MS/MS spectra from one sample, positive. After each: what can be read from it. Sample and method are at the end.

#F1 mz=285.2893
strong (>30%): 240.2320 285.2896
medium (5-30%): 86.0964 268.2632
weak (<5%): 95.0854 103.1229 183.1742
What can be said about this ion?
Likely formula C17H36N2O ([M+H]+, ion C17H37N2O+). Observed at 4.0 min.
Peak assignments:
- 86.0964 C5H12N+ loss of C12H25NO
- 240.2320 C15H30NO+ loss of C2H7N
- 268.2632 C17H34NO+ loss of NH3
- 285.2896 C17H37N2O+ precursor

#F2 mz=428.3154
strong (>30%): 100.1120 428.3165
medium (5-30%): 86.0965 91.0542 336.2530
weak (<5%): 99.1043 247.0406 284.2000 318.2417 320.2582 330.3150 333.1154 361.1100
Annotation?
Tentative composition C27H42NO3+. Observed at 3.7 min.
Peak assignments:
- 86.0965 C5H12N+
- 91.0542 C7H7+
- 100.1120 C6H14N+
- 284.2000 C19H26NO+ loss of C8H16O2
- 320.2582 C20H34NO2+ loss of C7H8O
- 330.3150 C23H40N+ loss of C4H2O3
- 336.2530 C20H34NO3+ loss of C7H8
- 428.3165 C27H42NO3+ precursor

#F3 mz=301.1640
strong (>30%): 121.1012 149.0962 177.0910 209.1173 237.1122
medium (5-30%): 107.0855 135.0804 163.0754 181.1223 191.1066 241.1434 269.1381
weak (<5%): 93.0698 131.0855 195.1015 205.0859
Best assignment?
Likely formula C15H24O6 ([M+H]+, ion C15H25O6+). Observed at 4.3 min.
Peak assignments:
- 107.0855 C8H11+ loss of C7H14O6
- 121.1012 C9H13+ loss of C6H12O6
- 131.0855 C10H11+ loss of C5H14O6
- 135.0804 C9H11O+ loss of C6H14O5
- 149.0962 C10H13O+ loss of C5H12O5
- 163.0754 C10H11O2+ loss of C5H14O4
- 181.1223 C11H17O2+ loss of C4H8O4
- 191.1066 C12H15O2+ loss of C3H10O4
- 209.1173 C12H17O3+ loss of C3H8O3
- 237.1122 C13H17O4+ loss of C2H8O2
- 241.1434 C13H21O4+ loss of C2H4O2
- 269.1381 C14H21O5+ loss of CH4O

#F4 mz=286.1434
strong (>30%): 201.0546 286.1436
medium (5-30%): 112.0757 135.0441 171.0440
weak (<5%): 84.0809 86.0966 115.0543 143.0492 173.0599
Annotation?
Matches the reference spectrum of Piperine. Formula C17H19NO3, ion [M+H]+, structure O=C(C=CC=Cc1ccc2c(c1)OCO2)N1CCCCC1. Class: Alkaloids and derivatives. Observed at 4.3 min.
Peak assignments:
- 84.0809 C5H10N+ tetrahydropyridinium (piperidine type)
- 86.0966 C5H12N+ (piece *N1CCCCC1)
- 112.0757 C6H10NO+ (piece *C(=O)N1CCCCC1)
- 115.0543 C9H7+ loss of C8H13NO3
- 135.0441 C8H7O2+ loss of C9H13NO
- 143.0492 C10H7O+ loss of C7H13NO2
- 171.0440 C11H7O2+ loss of C6H13NO
- 173.0599 C11H9O2+ (piece *C=CC=Cc1ccc2c(c1)OCO2)
- 201.0546 C12H9O3+ (piece *C(=O)C=CC=Cc1ccc2c(c1)OCO2)
- 286.1436 C17H20NO3+ precursor

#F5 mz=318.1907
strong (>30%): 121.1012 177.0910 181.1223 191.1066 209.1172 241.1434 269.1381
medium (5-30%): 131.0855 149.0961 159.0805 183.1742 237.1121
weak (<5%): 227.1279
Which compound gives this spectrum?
Likely formula C15H24O6 ([M+NH4]+, ion C15H28NO6+). Observed at 4.3 min.
Peak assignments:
- 121.1012 C9H13+ loss of C6H15NO6
- 131.0855 C10H11+ loss of C5H17NO6
- 149.0961 C10H13O+ loss of C5H15NO5
- 159.0805 C11H11O+ loss of C4H17NO5
- 181.1223 C11H17O2+ loss of C4H11NO4
- 183.1742 C12H23O+ loss of C3H5NO5
- 191.1066 C12H15O2+ loss of C3H13NO4
- 209.1172 C12H17O3+ loss of C3H11NO3
- 237.1121 C13H17O4+ loss of C2H11NO2
- 241.1434 C13H21O4+ loss of C2H7NO2
- 269.1381 C14H21O5+ loss of CH7NO

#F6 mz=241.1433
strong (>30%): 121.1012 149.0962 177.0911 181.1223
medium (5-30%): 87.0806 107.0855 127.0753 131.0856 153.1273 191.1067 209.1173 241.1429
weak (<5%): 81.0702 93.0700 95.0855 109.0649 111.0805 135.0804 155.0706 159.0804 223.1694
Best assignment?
Likely formula C13H20O4 ([M+H]+, ion C13H21O4+). Observed at 4.3 min.
Peak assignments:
- 87.0806 C5H11O+ loss of C8H10O3
- 93.0700 C7H9+ loss of C6H12O4
- 107.0855 C8H11+ loss of C5H10O4
- 121.1012 C9H13+ loss of C4H8O4
- 127.0753 C7H11O2+ loss of C6H10O2
- 131.0856 C10H11+ loss of C3H10O4
- 135.0804 C9H11O+ loss of C4H10O3
- 149.0962 C10H13O+ loss of C3H8O3
- 153.1273 C10H17O+ loss of C3H4O3
- 155.0706 C8H11O3+ loss of C5H10O
- 159.0804 C11H11O+ loss of C2H10O3
- 177.0911 C11H13O2+ loss of C2H8O2
- 181.1223 C11H17O2+ loss of C2H4O2
- 191.1067 C12H15O2+ loss of CH6O2
- 209.1173 C12H17O3+ loss of CH4O
- 241.1429 C13H21O4+ precursor

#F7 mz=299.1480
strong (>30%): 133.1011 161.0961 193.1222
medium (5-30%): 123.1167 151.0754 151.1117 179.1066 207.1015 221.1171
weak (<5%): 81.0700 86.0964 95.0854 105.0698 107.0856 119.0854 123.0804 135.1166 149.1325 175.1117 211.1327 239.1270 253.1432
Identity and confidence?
Ion formula C15H23O6+; adduct and structure open. Observed at 4.2 min.
Peak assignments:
- 123.1167 C9H15+ loss of C6H8O6
- 133.1011 C10H13+ loss of C5H10O6
- 151.0754 C9H11O2+ loss of C6H12O4
- 151.1117 C10H15O+ loss of C5H8O5
- 161.0961 C11H13O+ loss of C4H10O5
- 179.1066 C11H15O2+ loss of C4H8O4
- 193.1222 C12H17O2+ loss of C3H6O4
- 207.1015 C12H15O3+ loss of C3H8O3
- 211.1327 C12H19O3+ loss of C3H4O3
- 221.1171 C13H17O3+ loss of C2H6O3

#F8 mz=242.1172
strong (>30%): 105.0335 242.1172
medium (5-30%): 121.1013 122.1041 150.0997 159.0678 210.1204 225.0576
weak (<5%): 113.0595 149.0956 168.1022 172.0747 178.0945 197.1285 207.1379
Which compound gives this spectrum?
Ion formula C15H16NO2+; adduct and structure open. Another ion of the same compound would help confirm this. Observed at 3.5 min.
Peak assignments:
- 105.0335 C7H5O+ loss of C8H11NO
- 121.1013 C9H13+ loss of C6H3NO2
- 149.0956 C10H13O+ loss of C5H3NO
- 159.0678 C10H9NO+•
- 172.0747 C11H10NO+ loss of C4H6O
- 242.1172 C15H16NO2+ precursor

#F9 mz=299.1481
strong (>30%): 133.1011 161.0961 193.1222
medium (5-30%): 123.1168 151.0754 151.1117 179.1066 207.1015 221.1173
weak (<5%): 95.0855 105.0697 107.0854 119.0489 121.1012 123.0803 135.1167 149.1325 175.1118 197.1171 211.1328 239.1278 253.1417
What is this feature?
Likely formula C15H22O6 ([M+H]+, ion C15H23O6+). Observed at 3.7 min.
Peak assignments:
- 107.0854 C8H11+ loss of C7H12O6
- 123.1168 C9H15+ loss of C6H8O6
- 133.1011 C10H13+ loss of C5H10O6
- 149.1325 C11H17+ loss of C4H6O6
- 151.0754 C9H11O2+ loss of C6H12O4
- 151.1117 C10H15O+ loss of C5H8O5
- 161.0961 C11H13O+ loss of C4H10O5
- 179.1066 C11H15O2+ loss of C4H8O4
- 193.1222 C12H17O2+ loss of C3H6O4
- 207.1015 C12H15O3+ loss of C3H8O3
- 211.1328 C12H19O3+ loss of C3H4O3
- 221.1173 C13H17O3+ loss of C2H6O3

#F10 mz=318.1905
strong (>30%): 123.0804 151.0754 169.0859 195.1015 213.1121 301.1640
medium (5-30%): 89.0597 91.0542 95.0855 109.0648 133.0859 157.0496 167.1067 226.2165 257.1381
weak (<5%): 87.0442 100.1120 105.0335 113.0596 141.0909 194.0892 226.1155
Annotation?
Likely formula C15H24O6 ([M+NH4]+, ion C15H28NO6+). Observed at 3.6 min.
Peak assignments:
- 89.0597 C4H9O2+
- 91.0542 C7H7+
- 95.0855 C7H11+
- 109.0648 C7H9O+
- 113.0596 C6H9O2+
- 123.0804 C8H11O+ loss of C7H17NO5
- 133.0859 C6H13O3+ loss of C9H15NO3
- 151.0754 C9H11O2+ loss of C6H17NO4
- 157.0496 C7H9O4+ loss of C8H19NO2
- 167.1067 C10H15O2+ loss of C5H13NO4
- 169.0859 C9H13O3+ loss of C6H15NO3
- 213.1121 C11H17O4+ loss of C4H11NO2
- 257.1381 C13H21O5+ loss of C2H7NO
- 301.1640 C15H25O6+ loss of NH3

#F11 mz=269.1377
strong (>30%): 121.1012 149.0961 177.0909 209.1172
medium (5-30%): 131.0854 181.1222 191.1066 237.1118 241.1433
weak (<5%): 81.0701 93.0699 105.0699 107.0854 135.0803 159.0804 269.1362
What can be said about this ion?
Ion formula C14H21O5+; adduct and structure open. Observed at 3.5 min.
Peak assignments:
- 93.0699 C7H9+ loss of C7H12O5
- 121.1012 C9H13+ loss of C5H8O5
- 131.0854 C10H11+ loss of C4H10O5
- 149.0961 C10H13O+ loss of C4H8O4
- 159.0804 C11H11O+ loss of C3H10O4
- 177.0909 C11H13O2+ loss of C3H8O3
- 181.1222 C11H17O2+ loss of C3H4O3
- 191.1066 C12H15O2+ loss of C2H6O3
- 209.1172 C12H17O3+ loss of C2H4O2
- 237.1118 C13H17O4+ loss of CH4O
- 241.1433 C13H21O4+ loss of CO
- 269.1362 C14H21O5+ precursor

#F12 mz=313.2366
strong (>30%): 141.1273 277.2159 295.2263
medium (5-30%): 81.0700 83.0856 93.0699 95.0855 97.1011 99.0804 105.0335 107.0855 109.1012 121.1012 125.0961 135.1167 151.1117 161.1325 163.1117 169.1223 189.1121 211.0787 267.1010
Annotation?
Ion formula C18H33O4+; adduct and structure open. Observed at 3.8 min.
Peak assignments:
- 81.0700 C6H9+
- 83.0856 C6H11+
- 93.0699 C7H9+
- 95.0855 C7H11+
- 97.1011 C7H13+
- 99.0804 C6H11O+
- 105.0335 C7H5O+
- 107.0855 C8H11+
- 109.1012 C8H13+
- 121.1012 C9H13+ loss of C9H20O4
- 125.0961 C8H13O+ loss of C10H20O3
- 135.1167 C10H15+ loss of C8H18O4
- 141.1273 C9H17O+ loss of C9H16O3
- 151.1117 C10H15O+ loss of C8H18O3
- 161.1325 C12H17+ loss of C6H16O4
- 163.1117 C11H15O+ loss of C7H18O3
- 169.1223 C10H17O2+ loss of C8H16O2
- 189.1121 C9H17O4+ loss of C9H16
- 277.2159 C18H29O2+ loss of 2 H2O
- 295.2263 C18H31O3+ loss of H2O

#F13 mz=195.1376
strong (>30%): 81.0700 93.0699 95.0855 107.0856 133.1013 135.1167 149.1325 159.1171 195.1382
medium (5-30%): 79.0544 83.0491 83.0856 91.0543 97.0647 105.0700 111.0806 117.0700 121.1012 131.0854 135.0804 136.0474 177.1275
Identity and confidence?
Ion formula C12H19O2+; adduct and structure open. Observed at 3.8 min.
Peak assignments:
- 79.0544 C6H7+ loss of C6H12O2
- 81.0700 C6H9+ loss of C6H10O2
- 83.0491 C5H7O+ loss of C7H12O
- 83.0856 C6H11+ loss of C6H8O2
- 91.0543 C7H7+ loss of C5H12O2
- 93.0699 C7H9+ loss of C5H10O2
- 95.0855 C7H11+ loss of C5H8O2
- 97.0647 C6H9O+ loss of C6H10O
- 105.0700 C8H9+ loss of C4H10O2
- 107.0856 C8H11+ loss of C4H8O2
- 111.0806 C7H11O+ loss of C5H8O
- 117.0700 C9H9+ loss of C3H10O2
- 121.1012 C9H13+ loss of C3H6O2
- 131.0854 C10H11+ loss of C2H8O2
- 133.1013 C10H13+ loss of C2H6O2
- 135.0804 C9H11O+ loss of C3H8O
- 135.1167 C10H15+ loss of C2H4O2
- 149.1325 C11H17+ loss of CH2O2
- 159.1171 C12H15+ loss of 2 H2O
- 177.1275 C12H17O+ loss of H2O
- 195.1382 C12H19O2+ precursor

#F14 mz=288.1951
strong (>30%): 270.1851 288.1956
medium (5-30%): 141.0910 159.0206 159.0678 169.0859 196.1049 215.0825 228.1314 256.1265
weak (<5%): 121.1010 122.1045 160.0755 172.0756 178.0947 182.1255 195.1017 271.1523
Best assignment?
Ion formula C18H26NO2+; adduct and structure open. Likely class: Quinolines and derivatives. Observed at 3.8 min.
Peak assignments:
- 141.0910 C8H13O2+ loss of C10H13N
- 270.1851 C18H24NO+ loss of H2O
- 288.1956 C18H26NO2+ precursor

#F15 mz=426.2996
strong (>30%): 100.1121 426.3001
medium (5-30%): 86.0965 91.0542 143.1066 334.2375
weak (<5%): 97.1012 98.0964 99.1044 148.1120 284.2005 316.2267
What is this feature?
Ion formula C27H40NO3+; adduct and structure open. Observed at 4.0 min.
Peak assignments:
- 86.0965 C5H12N+
- 91.0542 C7H7+
- 97.1012 C7H13+
- 98.0964 C6H12N+
- 100.1121 C6H14N+
- 143.1066 C8H15O2+
- 334.2375 C20H32NO3+ loss of C7H8
- 426.3001 C27H40NO3+ precursor

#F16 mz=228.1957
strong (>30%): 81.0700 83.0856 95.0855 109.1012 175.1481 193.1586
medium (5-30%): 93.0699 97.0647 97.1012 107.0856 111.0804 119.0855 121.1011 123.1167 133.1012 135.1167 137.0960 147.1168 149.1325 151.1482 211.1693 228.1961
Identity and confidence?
Ion formula C13H26NO2+; adduct and structure open. Likely class: Fatty Acyls. Observed at 3.8 min.
Peak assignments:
- 81.0700 C6H9+ loss of C7H17NO2
- 83.0856 C6H11+ loss of C7H15NO2
- 93.0699 C7H9+ loss of C6H17NO2
- 95.0855 C7H11+ loss of C6H15NO2
- 97.0647 C6H9O+ loss of C7H17NO
- 97.1012 C7H13+ loss of C6H13NO2
- 107.0856 C8H11+ loss of C5H15NO2
- 109.1012 C8H13+ loss of C5H13NO2
- 111.0804 C7H11O+ loss of C6H15NO
- 119.0855 C9H11+ loss of C4H15NO2
- 121.1011 C9H13+ loss of C4H13NO2
- 123.1167 C9H15+ loss of C4H11NO2
- 133.1012 C10H13+ loss of C3H13NO2
- 135.1167 C10H15+ loss of C3H11NO2
- 147.1168 C11H15+ loss of C2H11NO2
- 149.1325 C11H17+ loss of C2H9NO2
- 151.1482 C11H19+ loss of C2H7NO2
- 175.1481 C13H19+ loss of 2 H2O + NH3
- 193.1586 C13H21O+ loss of H2O + NH3
- 211.1693 C13H23O2+ loss of NH3
- 228.1961 C13H26NO2+ precursor

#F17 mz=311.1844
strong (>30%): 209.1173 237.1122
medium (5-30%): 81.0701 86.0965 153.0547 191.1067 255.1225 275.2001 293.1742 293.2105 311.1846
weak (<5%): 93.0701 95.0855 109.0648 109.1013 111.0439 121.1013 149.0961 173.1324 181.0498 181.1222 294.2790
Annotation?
Level 4: C17H27O5+. Observed at 4.2 min.
Peak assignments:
- 81.0701 C6H9+
- 153.0547 C8H9O3+ loss of C9H18O2
- 181.0498 C9H9O4+ loss of C8H18O
- 191.1067 C12H15O2+ loss of C5H12O3
- 209.1173 C12H17O3+ loss of C5H10O2
- 237.1122 C13H17O4+ loss of C4H10O
- 255.1225 C13H19O5+ loss of C4H8
- 293.1742 C17H25O4+ loss of H2O
- 311.1846 C17H27O5+ precursor

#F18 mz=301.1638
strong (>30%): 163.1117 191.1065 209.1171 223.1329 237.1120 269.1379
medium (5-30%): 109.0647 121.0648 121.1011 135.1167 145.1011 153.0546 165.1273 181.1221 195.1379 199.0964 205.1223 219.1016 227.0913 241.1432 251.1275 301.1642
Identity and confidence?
Likely formula C15H24O6 ([M+H]+, ion C15H25O6+). Observed at 3.8 min.
Peak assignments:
- 109.0647 C7H9O+ loss of C8H16O5
- 121.0648 C8H9O+ loss of C7H16O5
- 121.1011 C9H13+ loss of C6H12O6
- 135.1167 C10H15+ loss of C5H10O6
- 145.1011 C11H13+ loss of C4H12O6
- 153.0546 C8H9O3+ loss of C7H16O3
- 163.1117 C11H15O+ loss of C4H10O5
- 165.1273 C11H17O+ loss of C4H8O5
- 181.1221 C11H17O2+ loss of C4H8O4
- 191.1065 C12H15O2+ loss of C3H10O4
- 195.1379 C12H19O2+ loss of C3H6O4
- 199.0964 C10H15O4+ loss of C5H10O2
- 205.1223 C13H17O2+ loss of C2H8O4
- 209.1171 C12H17O3+ loss of C3H8O3
- 219.1016 C13H15O3+ loss of C2H10O3
- 223.1329 C13H19O3+ loss of C2H6O3
- 227.0913 C11H15O5+ loss of C4H10O
- 237.1120 C13H17O4+ loss of C2H8O2
- 241.1432 C13H21O4+ loss of C2H4O2
- 251.1275 C14H19O4+ loss of CH6O2
- 269.1379 C14H21O5+ loss of CH4O
- 301.1642 C15H25O6+ precursor

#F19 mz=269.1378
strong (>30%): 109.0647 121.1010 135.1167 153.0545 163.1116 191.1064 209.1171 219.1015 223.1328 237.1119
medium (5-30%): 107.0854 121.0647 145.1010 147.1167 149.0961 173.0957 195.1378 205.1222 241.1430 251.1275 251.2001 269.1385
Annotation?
Ion formula C14H21O5+; adduct and structure open. Co-elutes with F18, which gives this ion as a fragment: possibly formed in the source. Observed at 3.9 min.
Peak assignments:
- 107.0854 C8H11+ loss of C6H10O5
- 109.0647 C7H9O+ loss of C7H12O4
- 121.0647 C8H9O+ loss of C6H12O4
- 121.1010 C9H13+ loss of C5H8O5
- 135.1167 C10H15+ loss of C4H6O5
- 145.1010 C11H13+ loss of C3H8O5
- 147.1167 C11H15+ loss of C3H6O5
- 149.0961 C10H13O+ loss of C4H8O4
- 153.0545 C8H9O3+ loss of C6H12O2
- 163.1116 C11H15O+ loss of C3H6O4
- 173.0957 C12H13O+ loss of C2H8O4
- 191.1064 C12H15O2+ loss of C2H6O3
- 195.1378 C12H19O2+ loss of C2H2O3
- 205.1222 C13H17O2+ loss of CH2O2 + H2O
- 209.1171 C12H17O3+ loss of C2H4O2
- 219.1015 C13H15O3+ loss of CH6O2
- 223.1328 C13H19O3+ loss of CH2O2
- 237.1119 C13H17O4+ loss of CH4O
- 241.1430 C13H21O4+ loss of CO
- 251.1275 C14H19O4+ loss of H2O
- 269.1385 C14H21O5+ precursor

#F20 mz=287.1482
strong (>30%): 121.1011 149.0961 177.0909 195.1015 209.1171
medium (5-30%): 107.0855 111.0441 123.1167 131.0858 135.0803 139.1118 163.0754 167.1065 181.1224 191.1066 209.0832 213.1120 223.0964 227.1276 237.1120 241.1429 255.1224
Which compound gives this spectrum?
Likely formula C14H22O6 ([M+H]+, ion C14H23O6+). Observed at 3.5 min.
Peak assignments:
- 107.0855 C8H11+ loss of C6H12O6
- 111.0441 C6H7O2+ loss of C8H16O4
- 121.1011 C9H13+ loss of C5H10O6
- 123.1167 C9H15+ loss of C5H8O6
- 131.0858 C10H11+ loss of C4H12O6
- 135.0803 C9H11O+ loss of C5H12O5
- 139.1118 C9H15O+ loss of C5H8O5
- 149.0961 C10H13O+ loss of C4H10O5
- 167.1065 C10H15O2+ loss of C4H8O4
- 177.0909 C11H13O2+ loss of C3H10O4
- 181.1224 C11H17O2+ loss of C3H6O4
- 191.1066 C12H15O2+ loss of C2H8O4
- 195.1015 C11H15O3+ loss of C3H8O3
- 209.1171 C12H17O3+ loss of C2H6O3
- 213.1120 C11H17O4+ loss of C3H6O2
- 223.0964 C12H15O4+ loss of C2H8O2
- 227.1276 C12H19O4+ loss of C2H4O2
- 237.1120 C13H17O4+ loss of CH6O2
- 241.1429 C13H21O4+ loss of CH2O2
- 255.1224 C13H19O5+ loss of CH4O

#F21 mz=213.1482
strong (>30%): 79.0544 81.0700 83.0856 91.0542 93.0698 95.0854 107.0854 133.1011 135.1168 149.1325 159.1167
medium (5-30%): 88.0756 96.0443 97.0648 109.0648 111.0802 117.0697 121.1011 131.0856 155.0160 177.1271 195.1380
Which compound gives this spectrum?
Ion formula C12H21O3+; adduct and structure open. Observed at 3.5 min.
Peak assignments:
- 79.0544 C6H7+ loss of C6H14O3
- 81.0700 C6H9+ loss of C6H12O3
- 83.0856 C6H11+ loss of C6H10O3
- 91.0542 C7H7+ loss of C5H14O3
- 93.0698 C7H9+ loss of C5H12O3
- 95.0854 C7H11+ loss of C5H10O3
- 97.0648 C6H9O+ loss of C6H12O2
- 107.0854 C8H11+ loss of C4H10O3
- 109.0648 C7H9O+ loss of C5H12O2
- 111.0802 C7H11O+ loss of C5H10O2
- 117.0697 C9H9+ loss of C3H12O3
- 121.1011 C9H13+ loss of C3H8O3
- 131.0856 C10H11+ loss of C2H10O3
- 133.1011 C10H13+ loss of C2H8O3
- 135.1168 C10H15+ loss of C2H6O3
- 149.1325 C11H17+ loss of CH2O2 + H2O
- 159.1167 C12H15+ loss of 3 H2O
- 177.1271 C12H17O+ loss of 2 H2O
- 195.1380 C12H19O2+ loss of H2O

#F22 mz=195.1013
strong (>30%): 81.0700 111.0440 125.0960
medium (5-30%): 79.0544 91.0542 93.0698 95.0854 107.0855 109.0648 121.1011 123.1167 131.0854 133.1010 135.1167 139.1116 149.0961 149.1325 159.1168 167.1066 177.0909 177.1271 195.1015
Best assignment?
Ion formula C11H15O3+; adduct and structure open. Observed at 3.5 min.
Peak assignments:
- 79.0544 C6H7+ loss of C5H8O3
- 81.0700 C6H9+ loss of C5H6O3
- 91.0542 C7H7+ loss of C4H8O3
- 93.0698 C7H9+ loss of C4H6O3
- 95.0854 C7H11+ loss of C4H4O3
- 107.0855 C8H11+ loss of C3H4O3
- 109.0648 C7H9O+ loss of C4H6O2
- 111.0440 C6H7O2+ loss of C5H8O
- 121.1011 C9H13+ loss of C2H2O3
- 123.1167 C9H15+ loss of C2O3
- 125.0960 C8H13O+ loss of C3H2O2
- 131.0854 C10H11+ loss of CH2O2 + H2O
- 133.1010 C10H13+ loss of CH2O3
- 139.1116 C9H15O+ loss of C2O2
- 149.0961 C10H13O+ loss of CH2O2
- 167.1066 C10H15O2+ loss of CO
- 177.0909 C11H13O2+ loss of H2O
- 195.1015 C11H15O3+ precursor

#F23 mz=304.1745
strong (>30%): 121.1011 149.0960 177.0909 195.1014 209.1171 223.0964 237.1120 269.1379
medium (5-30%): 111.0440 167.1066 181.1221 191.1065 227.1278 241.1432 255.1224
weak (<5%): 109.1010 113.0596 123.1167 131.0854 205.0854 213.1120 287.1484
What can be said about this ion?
Likely formula C14H22O6 ([M+NH4]+, ion C14H26NO6+). Observed at 3.5 min.
Peak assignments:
- 111.0440 C6H7O2+ loss of C8H19NO4
- 121.1011 C9H13+ loss of C5H13NO6
- 149.0960 C10H13O+ loss of C4H13NO5
- 167.1066 C10H15O2+ loss of C4H11NO4
- 177.0909 C11H13O2+ loss of C3H13NO4
- 181.1221 C11H17O2+ loss of C3H9NO4
- 191.1065 C12H15O2+ loss of C2H11NO4
- 195.1014 C11H15O3+ loss of C3H11NO3
- 209.1171 C12H17O3+ loss of C2H9NO3
- 223.0964 C12H15O4+ loss of C2H11NO2
- 227.1278 C12H19O4+ loss of C2H7NO2
- 237.1120 C13H17O4+ loss of CH9NO2
- 241.1432 C13H21O4+ loss of CH5NO2
- 255.1224 C13H19O5+ loss of CH7NO
- 269.1379 C14H21O5+ loss of H2O + NH3

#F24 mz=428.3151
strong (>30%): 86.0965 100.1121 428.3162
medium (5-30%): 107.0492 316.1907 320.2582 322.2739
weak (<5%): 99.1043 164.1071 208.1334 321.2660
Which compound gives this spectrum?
Likely formula C27H42NO3 ([M]+, ion C27H42NO3+). Observed at 4.3 min.
Peak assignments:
- 86.0965 C5H12N+
- 100.1121 C6H14N+
- 107.0492 C7H7O+
- 164.1071 C10H14NO+
- 208.1334 C12H18NO2+
- 316.1907 C19H26NO3+ loss of C8H16
- 320.2582 C20H34NO2+ loss of C7H8O
- 321.2660 C20H35NO2+•
- 322.2739 C20H36NO2+ loss of C7H6O
- 428.3162 C27H42NO3+ precursor

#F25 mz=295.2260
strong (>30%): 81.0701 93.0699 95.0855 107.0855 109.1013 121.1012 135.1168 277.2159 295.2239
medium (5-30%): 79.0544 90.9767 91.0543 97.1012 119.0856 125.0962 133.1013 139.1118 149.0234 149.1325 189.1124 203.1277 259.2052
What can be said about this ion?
Ion formula C18H31O3+; adduct and structure open. Observed at 4.2 min.
Peak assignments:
- 79.0544 C6H7+
- 81.0701 C6H9+
- 91.0543 C7H7+
- 93.0699 C7H9+
- 95.0855 C7H11+
- 97.1012 C7H13+ loss of C11H18O3
- 107.0855 C8H11+ loss of C10H20O3
- 109.1013 C8H13+ loss of C10H18O3
- 119.0856 C9H11+ loss of C9H20O3
- 121.1012 C9H13+ loss of C9H18O3
- 125.0962 C8H13O+ loss of C10H18O2
- 133.1013 C10H13+ loss of C8H18O3
- 135.1168 C10H15+ loss of C8H16O3
- 139.1118 C9H15O+ loss of C9H16O2
- 149.1325 C11H17+ loss of C7H14O3
- 259.2052 C18H27O+ loss of 2 H2O
- 277.2159 C18H29O2+ loss of H2O
- 295.2239 C18H31O3+ precursor

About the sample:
Sample origin: Homo sapiens
Acquired on: Q Exactive
Method: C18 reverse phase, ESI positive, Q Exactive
Material: tooth powder
Extract: methanol-water (1:1)
Clinical group: no disease reported
Data set: phase2 1000 teeth
Tags: Teeth, Stains
Accession: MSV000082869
